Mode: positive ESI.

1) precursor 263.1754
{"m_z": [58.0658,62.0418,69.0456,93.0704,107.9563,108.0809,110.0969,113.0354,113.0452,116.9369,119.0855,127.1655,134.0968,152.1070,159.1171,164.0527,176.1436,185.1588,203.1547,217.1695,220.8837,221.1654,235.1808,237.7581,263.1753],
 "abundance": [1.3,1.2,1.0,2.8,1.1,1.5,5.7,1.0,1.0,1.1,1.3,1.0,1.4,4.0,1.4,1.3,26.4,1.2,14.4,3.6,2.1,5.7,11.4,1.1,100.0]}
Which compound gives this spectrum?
Composition C15H23N2O2+; not identified further. It comes off at 15.9 min.
Peak formulas, by exact mass: 58.0658 C3H8N+; 93.0704 C7H9+; 108.0809 C7H10N+; 110.0969 C7H12N+; 119.0855 C9H11+; 134.0968 C9H12N+; 152.1070 C9H14NO+; 159.1171 C12H15+; 176.1436 C12H18N+ (loss of C3H5NO2); 203.1547 C13H19N2+ (loss of C2H4O2); 221.1654 C13H21N2O+ (loss of C2H2O); 235.1808 C14H23N2O+ (loss of CO); 263.1753 C15H23N2O2+ (precursor)

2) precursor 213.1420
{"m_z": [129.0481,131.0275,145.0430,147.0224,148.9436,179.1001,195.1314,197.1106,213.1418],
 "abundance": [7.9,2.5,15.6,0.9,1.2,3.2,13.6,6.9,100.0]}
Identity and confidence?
Unassigned. It comes off at 15.8 min.

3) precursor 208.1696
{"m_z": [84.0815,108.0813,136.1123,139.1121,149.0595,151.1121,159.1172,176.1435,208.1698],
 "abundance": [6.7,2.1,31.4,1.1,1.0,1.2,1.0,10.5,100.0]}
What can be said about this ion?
Composition C13H22NO+; not identified further. It comes off at 15.9 min.
Peak formulas, by exact mass: 84.0815 C5H10N+; 108.0813 C7H10N+; 136.1123 C9H14N+ (loss of C4H8O); 176.1435 C12H18N+ (loss of CH4O); 208.1698 C13H22NO+ (precursor)

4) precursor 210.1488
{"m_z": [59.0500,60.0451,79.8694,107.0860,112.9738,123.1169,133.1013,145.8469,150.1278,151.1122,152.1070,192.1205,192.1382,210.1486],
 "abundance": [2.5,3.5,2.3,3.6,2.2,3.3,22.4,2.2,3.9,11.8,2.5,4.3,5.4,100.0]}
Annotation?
Ion C12H20NO2+, likely [M+H]+ of C12H19NO2; structure open. It comes off at 15.9 min.
Peak formulas, by exact mass: 59.0500 C3H7O+; 60.0451 C2H6NO+; 107.0860 C8H11+; 123.1169 C9H15+ (loss of C3H5NO2); 133.1013 C10H13+ (loss of C2H7NO2); 150.1278 C10H16N+ (loss of C2H4O2); 151.1122 C10H15O+ (loss of C2H5NO); 152.1070 C9H14NO+ (loss of C3H6O); 210.1486 C12H20NO2+ (precursor)

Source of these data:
Instrument: Orbitrap QExactive HF
Preparation in this study: Solid-phase extracted DOM and algal extracts, reversed-phase LC, Orbitrap Q Exactive HF, positive mode MS2.
This injection: run type: pooled QC
Title: DOM Interlab-LCMS 2021 - lab15
Accession: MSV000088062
